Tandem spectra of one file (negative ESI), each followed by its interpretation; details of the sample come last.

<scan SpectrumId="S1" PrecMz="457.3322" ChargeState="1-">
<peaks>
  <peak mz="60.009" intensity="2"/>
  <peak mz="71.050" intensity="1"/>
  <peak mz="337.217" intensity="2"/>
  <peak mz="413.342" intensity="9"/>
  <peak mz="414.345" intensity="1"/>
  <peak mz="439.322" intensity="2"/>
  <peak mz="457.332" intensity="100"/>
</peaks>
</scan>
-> Main product ions: 439.322 C29H43O3-, 413.342 C28H45O2-, 71.050 C4H7O-. Likely formula C29H46O4 ([M-H]-, ion C29H45O4-). Energy setting: 27.5.

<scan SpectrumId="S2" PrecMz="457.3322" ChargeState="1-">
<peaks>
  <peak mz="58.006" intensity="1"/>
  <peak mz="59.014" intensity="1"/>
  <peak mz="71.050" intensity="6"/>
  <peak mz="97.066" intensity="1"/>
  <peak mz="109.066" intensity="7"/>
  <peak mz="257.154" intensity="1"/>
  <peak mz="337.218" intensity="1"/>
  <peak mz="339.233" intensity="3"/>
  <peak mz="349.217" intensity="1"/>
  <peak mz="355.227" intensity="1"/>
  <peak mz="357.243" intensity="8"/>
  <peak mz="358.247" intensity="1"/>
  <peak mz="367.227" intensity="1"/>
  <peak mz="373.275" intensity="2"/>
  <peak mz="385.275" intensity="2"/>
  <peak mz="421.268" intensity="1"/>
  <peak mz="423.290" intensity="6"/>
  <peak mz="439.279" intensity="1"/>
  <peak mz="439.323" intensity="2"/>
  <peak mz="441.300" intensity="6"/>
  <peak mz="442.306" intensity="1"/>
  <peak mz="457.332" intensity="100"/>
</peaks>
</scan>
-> Fragments: 357.243 C23H33O3-, 109.066 C7H9O-, 71.050 C4H7O-. Likely formula C29H46O4 ([M-H]-, ion C29H45O4-). Energy setting: 27.5.

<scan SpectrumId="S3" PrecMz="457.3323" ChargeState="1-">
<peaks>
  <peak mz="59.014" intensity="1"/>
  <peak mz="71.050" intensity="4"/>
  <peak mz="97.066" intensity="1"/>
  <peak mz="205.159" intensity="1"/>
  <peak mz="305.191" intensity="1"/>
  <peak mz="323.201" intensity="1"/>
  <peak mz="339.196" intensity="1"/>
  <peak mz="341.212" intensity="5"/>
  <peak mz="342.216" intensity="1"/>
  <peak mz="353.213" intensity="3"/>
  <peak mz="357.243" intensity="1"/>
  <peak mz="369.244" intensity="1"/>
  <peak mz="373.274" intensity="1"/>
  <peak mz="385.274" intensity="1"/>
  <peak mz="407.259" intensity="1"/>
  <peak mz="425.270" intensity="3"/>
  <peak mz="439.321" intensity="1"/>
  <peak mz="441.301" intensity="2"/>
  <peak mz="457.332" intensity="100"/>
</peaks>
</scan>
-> The ion is C29H45O4-. Energy setting: 27.5.

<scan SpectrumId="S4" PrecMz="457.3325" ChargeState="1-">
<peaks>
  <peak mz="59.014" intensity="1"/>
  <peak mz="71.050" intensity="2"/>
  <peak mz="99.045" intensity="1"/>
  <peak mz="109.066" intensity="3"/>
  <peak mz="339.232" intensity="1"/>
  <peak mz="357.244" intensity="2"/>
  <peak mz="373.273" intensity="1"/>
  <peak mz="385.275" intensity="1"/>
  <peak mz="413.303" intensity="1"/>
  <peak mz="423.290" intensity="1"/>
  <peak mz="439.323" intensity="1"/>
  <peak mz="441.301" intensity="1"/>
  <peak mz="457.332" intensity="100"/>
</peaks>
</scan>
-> Fragments: 357.244 C23H33O3-, 109.066 C7H9O-, 71.050 C4H7O-. Likely formula C29H46O4 ([M-H]-, ion C29H45O4-). Energy setting: 27.5.

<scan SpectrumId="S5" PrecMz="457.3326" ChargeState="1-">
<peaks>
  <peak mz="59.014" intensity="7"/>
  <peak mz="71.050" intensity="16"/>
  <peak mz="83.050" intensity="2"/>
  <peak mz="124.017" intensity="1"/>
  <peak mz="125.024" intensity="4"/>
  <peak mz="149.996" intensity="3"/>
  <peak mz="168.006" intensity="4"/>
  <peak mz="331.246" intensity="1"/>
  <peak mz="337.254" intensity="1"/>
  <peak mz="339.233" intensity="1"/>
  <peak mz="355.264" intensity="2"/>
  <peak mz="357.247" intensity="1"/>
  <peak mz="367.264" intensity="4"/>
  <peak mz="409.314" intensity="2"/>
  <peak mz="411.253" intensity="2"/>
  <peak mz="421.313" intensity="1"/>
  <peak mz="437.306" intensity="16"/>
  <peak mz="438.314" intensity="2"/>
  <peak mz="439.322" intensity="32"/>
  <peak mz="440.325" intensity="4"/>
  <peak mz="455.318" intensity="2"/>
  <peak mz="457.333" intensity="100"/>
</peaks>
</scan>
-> Assigned ions: 439.322 C29H43O3-, 367.264 C25H35O2-, 355.264 C24H35O2-, 125.024 C6H5O3-, 71.050 C4H7O-, 59.014 C2H3O2-. Likely formula C29H46O4 ([M-H]-, ion C29H45O4-). Energy setting: 27.5.
Candidates for C29H46O4 [M-H]-, with the chance of each: CC1(C)CCC23C=CC4(OO2)C(C)(CCC2C5(C)CC(O)C(O)C(C)(C)C5CCC24C)C3C1, p=0.08 | CC1(C)CCC2(CCC3(C)C(=CC(O)C4C5(C)CC(O)C(O)C(C)(C)C5CCC43C)C2=O)C1, p=0.04 | not listed, p=0.88

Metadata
Study organism: Rosa multiflora
Instrument: Q Exactive
Study: Reference metabolome of Rosa multiflora, several tissues, redundant spectra removed
